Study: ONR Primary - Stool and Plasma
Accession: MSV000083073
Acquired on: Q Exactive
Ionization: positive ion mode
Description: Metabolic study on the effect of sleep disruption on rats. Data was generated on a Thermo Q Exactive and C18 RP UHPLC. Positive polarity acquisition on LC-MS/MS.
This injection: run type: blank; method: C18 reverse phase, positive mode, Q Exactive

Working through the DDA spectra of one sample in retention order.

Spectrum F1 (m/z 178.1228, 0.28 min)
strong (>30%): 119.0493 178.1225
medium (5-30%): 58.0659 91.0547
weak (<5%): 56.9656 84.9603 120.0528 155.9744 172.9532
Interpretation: Ion formula C11H16NO+; adduct and structure open. Likely class: Benzene and substituted derivatives.
Possible structures for C11H16NO [M]+ (probability): (3-formylphenyl)methyl-trimethylazanium, C[N+](C)(C)Cc1cccc(C=O)c1 (0.34); (2-formylphenyl)methyl-trimethylazanium, C[N+](C)(C)Cc1ccccc1C=O (0.27); trimethyl(phenacyl)azanium, C[N+](C)(C)CC(=O)c1ccccc1 (0.16); (4-formylphenyl)methyl-trimethylazanium, C[N+](C)(C)Cc1ccc(C=O)cc1 (0.04); not listed (0.19)
Annotated peaks: 58.0659 C3H8N+; 91.0547 C7H7+ (C4H9NO lost); 119.0493 C8H7O+ (C3H9N lost); 178.1225 C11H16NO+ (precursor)

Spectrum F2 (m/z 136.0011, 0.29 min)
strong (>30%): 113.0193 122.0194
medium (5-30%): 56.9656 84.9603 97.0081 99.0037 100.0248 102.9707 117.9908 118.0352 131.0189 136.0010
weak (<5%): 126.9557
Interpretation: Unassigned.

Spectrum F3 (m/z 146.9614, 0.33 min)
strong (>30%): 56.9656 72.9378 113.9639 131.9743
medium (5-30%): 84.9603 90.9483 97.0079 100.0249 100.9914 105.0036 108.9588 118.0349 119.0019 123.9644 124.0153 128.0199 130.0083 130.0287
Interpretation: Unassigned.

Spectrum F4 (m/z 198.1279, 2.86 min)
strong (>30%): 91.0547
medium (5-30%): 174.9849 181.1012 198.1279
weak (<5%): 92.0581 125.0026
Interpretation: Ion formula C14H16N+; adduct and structure open. Likely class: Benzene and substituted derivatives.
Annotated peaks: 91.0547 C7H7+; 181.1012 C14H13+ (NH3 lost); 198.1279 C14H16N+ (precursor)

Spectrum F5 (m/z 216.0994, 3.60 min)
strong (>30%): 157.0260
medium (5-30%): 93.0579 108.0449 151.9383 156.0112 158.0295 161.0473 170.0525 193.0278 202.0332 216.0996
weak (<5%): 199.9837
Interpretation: Ion formula C11H15NNaO2+; adduct and structure open. This ion alone may not settle the call.
Annotated peaks: 108.0449 C6H6NO+; 157.0260 C8H6NaO2+ (C3H9N lost); 216.0996 C11H15NNaO2+ (precursor)

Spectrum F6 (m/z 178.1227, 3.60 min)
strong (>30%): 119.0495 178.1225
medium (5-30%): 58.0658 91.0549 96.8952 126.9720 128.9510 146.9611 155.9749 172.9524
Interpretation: Ion formula C11H16NO+; adduct and structure open.
Possible structures for C11H16NO [M]+ (probability): (2-formylphenyl)methyl-trimethylazanium, C[N+](C)(C)Cc1ccccc1C=O (0.28); trimethyl(phenacyl)azanium, C[N+](C)(C)CC(=O)c1ccccc1 (0.17); (3-formylphenyl)methyl-trimethylazanium, C[N+](C)(C)Cc1cccc(C=O)c1 (0.11); (4-formylphenyl)methyl-trimethylazanium, C[N+](C)(C)Cc1ccc(C=O)cc1 (0.07); not listed (0.37)
Annotated peaks: 58.0658 C3H8N+; 91.0549 C7H7+ (C4H9NO lost); 119.0495 C8H7O+ (C3H9N lost); 178.1225 C11H16NO+ (precursor)

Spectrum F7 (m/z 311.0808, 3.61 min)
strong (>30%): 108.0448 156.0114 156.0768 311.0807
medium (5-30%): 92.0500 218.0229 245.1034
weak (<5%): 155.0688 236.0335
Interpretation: Sulfadimethoxine, C12H14N4O4S, [M+H]+, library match (level 2). SMILES COc1cc(NS(=O)(=O)c2ccc(N)cc2)nc(OC)n1 The spectrum does not separate it from Sulfadoxine (COc1ncnc(NS(=O)(=O)c2ccc(N)cc2)c1OC). Class: Benzene and substituted derivatives.
Annotated peaks: 92.0500 C6H6N+; 108.0448 C6H6NO+; 156.0114 C6H6NO2S+; 156.0768 C6H10N3O2+; 218.0229 C6H8N3O4S+ (C6H7N lost); 245.1034 C12H13N4O2+ (H2O2S lost); 311.0807 C12H15N4O4S+ (precursor)

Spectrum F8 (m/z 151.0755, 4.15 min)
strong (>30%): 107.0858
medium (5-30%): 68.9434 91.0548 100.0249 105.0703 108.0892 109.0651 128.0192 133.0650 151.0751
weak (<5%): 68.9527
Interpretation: Ion C9H11O2+, likely [M+H]+ of C9H10O2; structure open. Likely class: Benzene and substituted derivatives.
Possible structures for C9H10O2 [M+H]+ (probability): 3,4-Dimethylbenzoic acid, Cc1ccc(C(=O)O)cc1C (0.22); Hydrocinnamic acid, O=C(O)CCc1ccccc1 (0.09); 3,5-dimethylbenzoic acid, Cc1cc(C)cc(C(=O)O)c1 (0.08); 2,3-dimethylbenzoic acid, Cc1cccc(C(=O)O)c1C (0.07); 2,4-dimethylbenzoic acid, Cc1ccc(C(=O)O)c(C)c1 (0.05); not listed (0.49)
Annotated peaks: 91.0548 C7H7+ (C2H4O2 lost); 105.0703 C8H9+ (CH2O2 lost); 107.0858 C8H11+ (CO2 lost); 109.0651 C7H9O+ (C2H2O lost); 133.0650 C9H9O+ (H2O lost); 151.0751 C9H11O2+ (precursor)
